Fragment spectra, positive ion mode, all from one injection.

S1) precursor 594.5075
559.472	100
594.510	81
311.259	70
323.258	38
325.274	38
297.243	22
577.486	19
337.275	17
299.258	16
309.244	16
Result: Lipid: DG 33:3 (C36H64O5, [M+NH4]+). It comes off at 7.0 min.
Peak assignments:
594.510 precursor
577.486 C36H65O5+ (loss of NH3)
559.472 C36H63O4+ (loss of H2O + NH3)
337.275 C21H37O3+
325.274 C20H37O3+
323.258 C20H35O3+
311.259 C19H35O3+
309.244 C19H33O3+
299.258 C18H35O3+
297.243 C18H33O3+

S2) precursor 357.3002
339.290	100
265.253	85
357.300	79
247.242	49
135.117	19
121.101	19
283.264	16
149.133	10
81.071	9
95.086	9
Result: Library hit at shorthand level: MG 18:1 | C21H40O4 | [M+H]+. It comes off at 2.8 min.
Peak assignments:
357.300 precursor
339.290 C21H39O3+ (loss of H2O)
283.264 C18H35O2+ (loss of C3H6O2)
265.253 C18H33O+ (loss of C3H8O3)
247.242 C18H31+ (loss of C3H10O4)
149.133 C11H17+
135.117 C10H15+
121.101 C9H13+
95.086 C7H11+

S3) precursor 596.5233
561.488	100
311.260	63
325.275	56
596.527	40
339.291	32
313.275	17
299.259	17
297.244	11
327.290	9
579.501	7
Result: [M+NH4]+ of DG 33:2, C36H66O5 (rule-based lipid annotation). Only the total of carbons and double bonds is known. It comes off at 7.4 min.
Peak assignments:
596.527 precursor
579.501 C36H67O5+ (loss of NH3)
561.488 C36H65O4+ (loss of H2O + NH3)
339.291 C21H39O3+
327.290 C20H39O3+
325.275 C20H37O3+
313.275 C19H37O3+
311.260 C19H35O3+
299.259 C18H35O3+
297.244 C18H33O3+

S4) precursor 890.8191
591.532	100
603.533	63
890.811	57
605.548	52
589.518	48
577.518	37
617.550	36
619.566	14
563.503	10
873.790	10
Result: triacylglycerol; TG 53:2; C56H104O6; [M+NH4]+. It comes off at 10.8 min.
Peak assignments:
890.811 precursor
873.790 C56H105O6+ (loss of NH3)
619.566 C40H75O4+
617.550 C40H73O4+
605.548 C39H73O4+
603.533 C39H71O4+
589.518 C38H69O4+
577.518 C37H69O4+
563.503 C36H67O4+

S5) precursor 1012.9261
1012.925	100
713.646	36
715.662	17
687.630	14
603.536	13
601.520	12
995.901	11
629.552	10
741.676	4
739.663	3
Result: Lipid: TG 62:4 (C65H118O6, [M+NH4]+). It comes off at 11.4 min.
Peak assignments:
1012.925 precursor
995.901 C65H119O6+ (loss of NH3)
741.676 C49H89O4+
739.663 C49H87O4+
715.662 C47H87O4+
713.646 C47H85O4+
687.630 C45H83O4+
629.552 C41H73O4+
603.536 C39H71O4+
601.520 C39H69O4+

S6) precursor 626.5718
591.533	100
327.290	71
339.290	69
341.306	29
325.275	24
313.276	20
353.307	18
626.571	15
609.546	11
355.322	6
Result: diacylglycerol; DG 35:1; C38H72O5; [M+NH4]+. It comes off at 8.3 min.
Peak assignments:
609.546 C38H73O5+ (loss of NH3)
591.533 C38H71O4+ (loss of H2O + NH3)
355.322 C22H43O3+
353.307 C22H41O3+
341.306 C21H41O3+
339.290 C21H39O3+
327.290 C20H39O3+
325.275 C20H37O3+
313.276 C19H37O3+

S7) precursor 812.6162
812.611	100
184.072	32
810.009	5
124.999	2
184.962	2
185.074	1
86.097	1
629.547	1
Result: phosphatidylcholine; PC 38:3; C46H86NO8P; [M+H]+. It comes off at 7.2 min.
Peak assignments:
812.611 precursor
184.072 C9H12O4+•
124.999 C2H6O4P+

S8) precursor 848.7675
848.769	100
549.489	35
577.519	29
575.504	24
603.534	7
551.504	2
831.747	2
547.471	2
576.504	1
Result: Level 3: TG 50:2 | C53H98O6 | [M+NH4]+. It comes off at 14.8 min.
Peak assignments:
848.769 precursor
831.747 C53H99O6+ (loss of NH3)
603.534 C39H71O4+
577.519 C37H69O4+
575.504 C37H67O4+
551.504 C35H67O4+
549.489 C35H65O4+
547.471 C35H63O4+

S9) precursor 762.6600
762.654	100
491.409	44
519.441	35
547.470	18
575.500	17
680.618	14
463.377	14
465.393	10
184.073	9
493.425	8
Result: Formula only (level 4): ion C47H88NO6+; adduct uncertain. It comes off at 9.3 min.
Peak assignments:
762.654 precursor
680.618 C42H82NO5+ (loss of C5H6O)
547.470 C35H63O4+
519.441 C33H59O4+
493.425 C31H57O4+
491.409 C31H55O4+
465.393 C29H53O4+
463.377 C29H51O4+
184.073 C9H12O4+•

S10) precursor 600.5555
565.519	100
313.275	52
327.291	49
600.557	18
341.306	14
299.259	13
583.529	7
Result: Level 3: DG 16:0_17:0 | C36H70O5 | [M+NH4]+. It comes off at 8.2 min.
Peak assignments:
600.557 precursor
583.529 C36H71O5+ (loss of NH3)
565.519 C36H69O4+ (loss of H2O + NH3)
341.306 C21H41O3+
327.291 C20H39O3+
313.275 C19H37O3+
299.259 C18H35O3+

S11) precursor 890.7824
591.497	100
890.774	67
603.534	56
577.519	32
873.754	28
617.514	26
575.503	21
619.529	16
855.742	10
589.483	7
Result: Level 3: C55H100O7 | [M+NH4]+ | TG 52:3;O or isomer. It comes off at 9.6 min.
Peak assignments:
890.774 precursor
617.514 C39H69O5+
603.534 C39H71O4+
591.497 C37H67O5+
589.483 C37H65O5+
577.519 C37H69O4+

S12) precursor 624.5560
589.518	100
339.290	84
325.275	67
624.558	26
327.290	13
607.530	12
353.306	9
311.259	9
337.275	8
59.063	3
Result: Head-group and chain ions give diacylglycerol: DG 17:1_18:1, C38H70O5, [M+NH4]+. It comes off at 7.8 min.
Peak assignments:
624.558 precursor
607.530 C38H71O5+ (loss of NH3)
589.518 C38H69O4+ (loss of H2O + NH3)
353.306 C22H41O3+
339.290 C21H39O3+
337.275 C21H37O3+
327.290 C20H39O3+
325.275 C20H37O3+
311.259 C19H35O3+

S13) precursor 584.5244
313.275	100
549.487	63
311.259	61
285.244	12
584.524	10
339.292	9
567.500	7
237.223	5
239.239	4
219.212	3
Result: Level 3: DG 16:0_16:1 | C35H66O5 | [M+NH4]+. It comes off at 7.6 min.
Peak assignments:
584.524 precursor
567.500 C35H67O5+ (loss of NH3)
549.487 C35H65O4+ (loss of H2O + NH3)
339.292 C21H39O3+
313.275 C19H37O3+
311.259 C19H35O3+
285.244 C17H33O3+
237.223 C16H29O+

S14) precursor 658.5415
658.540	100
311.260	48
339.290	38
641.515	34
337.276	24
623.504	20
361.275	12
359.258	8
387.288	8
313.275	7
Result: diacylglycerol; DG 38:6; C41H68O5; [M+NH4]+. It comes off at 7.4 min.
Peak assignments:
658.540 precursor
641.515 C41H69O5+ (loss of NH3)
623.504 C41H67O4+ (loss of H2O + NH3)
387.288 C25H39O3+
361.275 C23H37O3+
359.258 C23H35O3+
339.290 C21H39O3+
337.276 C21H37O3+
313.275 C19H37O3+
311.260 C19H35O3+

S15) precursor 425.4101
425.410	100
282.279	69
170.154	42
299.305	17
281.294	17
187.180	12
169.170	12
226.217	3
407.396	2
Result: Likely formula C26H52N2O2 ([M+H]+, ion C26H53N2O2+). Confidence 0.99. It comes off at 4.4 min.
Peak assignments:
425.410 precursor
299.305 C18H39N2O+ (loss of C8H14O)
282.279 C18H36NO+ (loss of C8H17NO)
281.294 C18H37N2+ (loss of C8H16O2)
226.217 C14H28NO+ (loss of C12H25NO)
187.180 C10H23N2O+
170.154 C10H20NO+
169.170 C10H21N2+
Candidates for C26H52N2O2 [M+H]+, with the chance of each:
CCCCCCCCCCCCCCCC(=O)NCCNC(=O)CCCCCCC (in silico): 0.20
something else: 0.80

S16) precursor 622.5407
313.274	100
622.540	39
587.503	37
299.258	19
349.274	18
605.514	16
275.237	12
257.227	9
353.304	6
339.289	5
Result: Head-group and chain ions give diacylglycerol: DG 16:0_19:3, C38H68O5, [M+NH4]+. It comes off at 7.7 min.
Peak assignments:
622.540 precursor
605.514 C38H69O5+ (loss of NH3)
587.503 C38H67O4+ (loss of H2O + NH3)
353.304 C22H41O3+
349.274 C22H37O3+
339.289 C21H39O3+
313.274 C19H37O3+
299.258 C18H35O3+
275.237 C19H31O+
257.227 C19H29+

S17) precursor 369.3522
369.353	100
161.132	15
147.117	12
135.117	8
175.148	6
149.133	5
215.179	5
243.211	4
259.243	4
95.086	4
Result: Ion formula C27H45+; adduct and structure open. Class: Steroids and steroid derivatives. Confidence 1.00. It comes off at 11.2 min.
Peak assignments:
369.353 precursor
259.243 C19H31+ (loss of C8H14)
243.211 C18H27+ (loss of C9H18)
215.179 C16H23+ (loss of C11H22)
175.148 C13H19+ (loss of C14H26)
161.132 C12H17+
149.133 C11H17+
147.117 C11H15+
135.117 C10H15+
95.086 C7H11+

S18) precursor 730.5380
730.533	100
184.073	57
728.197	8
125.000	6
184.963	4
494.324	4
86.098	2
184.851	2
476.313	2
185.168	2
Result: phosphatidylcholine; PC 32:2; C40H76NO8P; [M+H]+. It comes off at 5.7 min.
Peak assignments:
730.533 precursor
494.324 C24H49NO7P+
184.073 C5H15NO4P+
125.000 C2H6O4P+
86.098 C5H12N+

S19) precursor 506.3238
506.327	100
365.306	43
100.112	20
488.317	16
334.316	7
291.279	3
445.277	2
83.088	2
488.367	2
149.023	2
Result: Level 3: LPE 20:2 | C25H48NO7P | [M+H]+. It comes off at 2.3 min.
Peak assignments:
506.327 precursor
488.317 C25H47NO6P+ (loss of H2O)
365.306 C23H41O3+ (loss of C2H8NO4P)
149.023 C8H5O3+
100.112 C6H14N+

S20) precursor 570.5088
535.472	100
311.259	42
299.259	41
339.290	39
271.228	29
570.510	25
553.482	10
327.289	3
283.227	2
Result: Fragments are those of a diacylglycerol. Mass fits DG 31:1, C34H64O5, as [M+NH4]+. It comes off at 7.1 min.
Peak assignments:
570.510 precursor
553.482 C34H65O5+ (loss of NH3)
535.472 C34H63O4+ (loss of H2O + NH3)
339.290 C21H39O3+
311.259 C19H35O3+
299.259 C18H35O3+
271.228 C16H31O3+

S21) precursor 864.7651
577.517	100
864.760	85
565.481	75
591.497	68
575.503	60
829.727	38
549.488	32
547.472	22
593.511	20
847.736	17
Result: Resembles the [M+NH4]+ spectrum of TG 51:2 (m/z 862.7858); the precursor differs by +O -CH2. Likely C53H98O7, observed as [M+NH4]+. The scaffold is a hypothesis. It comes off at 9.3 min.
Peak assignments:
864.760 precursor
591.497 C37H67O5+
577.517 C37H69O4+
575.503 C37H67O4+
565.481 C35H65O5+
549.488 C35H65O4+

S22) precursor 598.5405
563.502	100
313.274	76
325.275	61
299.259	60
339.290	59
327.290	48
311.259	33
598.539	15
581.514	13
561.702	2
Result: DG 33:1, C36H68O5, [M+NH4]+; diacylglycerol by its class-specific fragments. It comes off at 7.8 min.
Peak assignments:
598.539 precursor
581.514 C36H69O5+ (loss of NH3)
563.502 C36H67O4+ (loss of H2O + NH3)
339.290 C21H39O3+
327.290 C20H39O3+
325.275 C20H37O3+
313.274 C19H37O3+
311.259 C19H35O3+
299.259 C18H35O3+

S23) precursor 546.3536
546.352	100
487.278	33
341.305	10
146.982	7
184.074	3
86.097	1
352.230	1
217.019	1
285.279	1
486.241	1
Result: [M+Na]+ of C26H54NO7P. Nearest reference: LPC 18:0; the fit is partial. Branching and the place of the chain on the backbone are not determined. Class: lysophosphatidylcholine. It comes off at 2.3 min.
Peak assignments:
546.352 precursor
487.278 C23H45NaO7P+ (loss of C3H9N)
341.305 C21H41O3+
146.982 C2H5NaO4P+

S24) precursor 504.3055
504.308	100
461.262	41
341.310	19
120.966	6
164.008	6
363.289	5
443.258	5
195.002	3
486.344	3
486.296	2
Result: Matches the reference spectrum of LPE 18:0: C23H48NO7P, ion [M+Na]+. (lysophosphatidylethanolamine). It comes off at 2.4 min.
Peak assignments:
504.308 precursor
461.262 C21H43NaO7P+ (loss of C2H5N)
363.289 C21H40NaO3+ (loss of C2H8NO4P)
195.002 C3H9NaO6P+
164.008 C2H8NNaO4P+

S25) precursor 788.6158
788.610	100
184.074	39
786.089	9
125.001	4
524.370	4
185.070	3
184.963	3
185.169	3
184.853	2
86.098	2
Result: Level 3: PC 36:1 | C44H86NO8P | [M+H]+. It comes off at 7.4 min.
Peak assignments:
788.610 precursor
524.370 C26H55NO7P+
184.074 C5H15NO4P+
125.001 C2H6O4P+

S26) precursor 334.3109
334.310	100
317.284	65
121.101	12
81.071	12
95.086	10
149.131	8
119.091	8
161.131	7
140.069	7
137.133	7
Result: Ion formula C22H40NO+; adduct and structure open. Confidence 1.00. It comes off at 3.3 min.
Peak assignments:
334.310 precursor
317.284 C22H37O+ (loss of NH3)
137.133 C10H17+ (loss of C12H23NO)
121.101 C9H13+
95.086 C7H11+
81.071 C6H9+

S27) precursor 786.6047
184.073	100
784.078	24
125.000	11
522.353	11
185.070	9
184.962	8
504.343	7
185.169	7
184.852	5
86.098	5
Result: Lipid: PC 36:2 (C44H84NO8P, [M+H]+). It comes off at 6.9 min.
Peak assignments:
522.353 C26H53NO7P+
504.343 C26H51NO6P+
184.073 C5H15NO4P+
125.000 C2H6O4P+
86.098 C5H12N+

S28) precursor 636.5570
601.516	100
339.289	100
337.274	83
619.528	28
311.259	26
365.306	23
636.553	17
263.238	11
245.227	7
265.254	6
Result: Level 3: DG 18:1_18:2 | C39H70O5 | [M+NH4]+. It comes off at 7.8 min.
Peak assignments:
636.553 precursor
619.528 C39H71O5+ (loss of NH3)
601.516 C39H69O4+ (loss of H2O + NH3)
365.306 C23H41O3+
339.289 C21H39O3+
337.274 C21H37O3+
311.259 C19H35O3+
265.254 C18H33O+
263.238 C18H31O+
245.227 C18H29+

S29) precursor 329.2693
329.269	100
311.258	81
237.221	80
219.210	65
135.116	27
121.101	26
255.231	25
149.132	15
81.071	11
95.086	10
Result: Ion formula C19H37O4+; adduct and structure open. Confidence 1.00. It comes off at 2.0 min.
Peak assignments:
329.269 precursor
311.258 C19H35O3+ (loss of H2O)
255.231 C16H31O2+ (loss of C3H6O2)
237.221 C16H29O+ (loss of C3H8O3)
219.210 C16H27+ (loss of C3H10O4)
149.132 C11H17+ (loss of C8H20O4)
135.116 C10H15+ (loss of C9H22O4)
121.101 C9H13+
95.086 C7H11+
81.071 C6H9+

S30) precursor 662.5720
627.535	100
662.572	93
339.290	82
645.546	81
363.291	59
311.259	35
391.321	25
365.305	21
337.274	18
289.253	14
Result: Fragments are those of a diacylglycerol. Mass fits DG 38:4, C41H72O5, as [M+NH4]+. It comes off at 7.9 min.
Peak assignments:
662.572 precursor
645.546 C41H73O5+ (loss of NH3)
627.535 C41H71O4+ (loss of H2O + NH3)
391.321 C25H43O3+
365.305 C23H41O3+
363.291 C23H39O3+
339.290 C21H39O3+
337.274 C21H37O3+
311.259 C19H35O3+
289.253 C20H33O+

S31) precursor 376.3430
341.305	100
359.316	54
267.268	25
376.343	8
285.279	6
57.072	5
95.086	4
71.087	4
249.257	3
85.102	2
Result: Likely formula C21H42O4 ([M+NH4]+, ion C21H46NO4+). Confidence 1.00. It comes off at 3.8 min.
Peak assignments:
376.343 precursor
359.316 C21H43O4+ (loss of NH3)
341.305 C21H41O3+ (loss of H2O + NH3)
285.279 C18H37O2+ (loss of C3H9NO2)
267.268 C18H35O+ (loss of C3H11NO3)
95.086 C7H11+

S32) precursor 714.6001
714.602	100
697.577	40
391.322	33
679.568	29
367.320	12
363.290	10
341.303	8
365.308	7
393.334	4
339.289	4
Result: Fragments are those of a diacylglycerol. Mass fits DG 42:6, C45H76O5, as [M+NH4]+. It comes off at 8.4 min.
Peak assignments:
714.602 precursor
697.577 C45H77O5+ (loss of NH3)
679.568 C45H75O4+ (loss of H2O + NH3)
391.322 C25H43O3+
367.320 C23H43O3+
363.290 C23H39O3+
339.289 C21H39O3+

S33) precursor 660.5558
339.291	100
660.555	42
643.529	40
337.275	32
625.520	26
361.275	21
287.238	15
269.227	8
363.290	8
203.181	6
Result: Level 3: DG 38:5 | C41H70O5 | [M+NH4]+. It comes off at 7.6 min.
Peak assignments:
660.555 precursor
643.529 C41H71O5+ (loss of NH3)
625.520 C41H69O4+ (loss of H2O + NH3)
363.290 C23H39O3+
361.275 C23H37O3+
339.291 C21H39O3+
337.275 C21H37O3+
287.238 C20H31O+
269.227 C20H29+
203.181 C15H23+

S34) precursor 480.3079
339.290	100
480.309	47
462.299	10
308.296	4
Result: Lipid: LPE 18:1 (C23H46NO7P, [M+H]+). It comes off at 1.8 min.
Peak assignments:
480.309 precursor
462.299 C23H45NO6P+ (loss of H2O)
339.290 C21H39O3+ (loss of C2H8NO4P)
308.296 C20H38NO+ (loss of C3H9O6P)

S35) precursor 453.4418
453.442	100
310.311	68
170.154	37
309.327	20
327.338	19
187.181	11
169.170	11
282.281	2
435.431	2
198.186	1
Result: Ion formula C28H57N2O2+; adduct and structure open. Class: Fatty Acyls. Confidence 1.00. It comes off at 5.3 min.
Peak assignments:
453.442 precursor
327.338 C20H43N2O+ (loss of C8H14O)
310.311 C20H40NO+ (loss of C8H17NO)
309.327 C20H41N2+ (loss of C8H16O2)
187.181 C10H23N2O+
170.154 C10H20NO+
169.170 C10H21N2+

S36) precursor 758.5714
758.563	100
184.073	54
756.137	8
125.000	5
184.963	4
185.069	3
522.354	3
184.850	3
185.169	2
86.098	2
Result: [M+H]+ of PC 34:2, C42H80NO8P (rule-based lipid annotation). It comes off at 6.3 min.
Peak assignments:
758.563 precursor
522.354 C26H53NO7P+
184.073 C5H15NO4P+
125.000 C2H6O4P+
86.098 C5H12N+

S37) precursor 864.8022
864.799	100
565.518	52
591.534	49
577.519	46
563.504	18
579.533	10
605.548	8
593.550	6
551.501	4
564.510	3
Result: Level 3: TG 51:1 | C54H102O6 | [M+NH4]+. Sum composition; the individual chains are not resolved. It comes off at 11.0 min.
Peak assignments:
864.799 precursor
605.548 C39H73O4+
593.550 C38H73O4+
591.534 C38H71O4+
579.533 C37H71O4+
577.519 C37H69O4+
565.518 C36H69O4+
563.504 C36H67O4+
551.501 C35H67O4+

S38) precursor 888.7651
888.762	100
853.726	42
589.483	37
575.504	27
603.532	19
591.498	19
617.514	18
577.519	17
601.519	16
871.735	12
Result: Likely formula C55H98O7 ([M+NH4]+, ion C55H102NO7+). Class: Glycerolipids. Confidence 0.92. It comes off at 9.3 min.
Peak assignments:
888.762 precursor
871.735 C55H99O7+ (loss of NH3)
853.726 C55H97O6+ (loss of H2O + NH3)
617.514 C39H69O5+
603.532 C39H71O4+
601.519 C39H69O4+
591.498 C37H67O5+
589.483 C37H65O5+
577.519 C37H69O4+
575.504 C37H67O4+

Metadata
Organism: Homo sapiens
Method: positive mode QTOF
Strain: Huh-7
Material: cultured liver cells
Dataset: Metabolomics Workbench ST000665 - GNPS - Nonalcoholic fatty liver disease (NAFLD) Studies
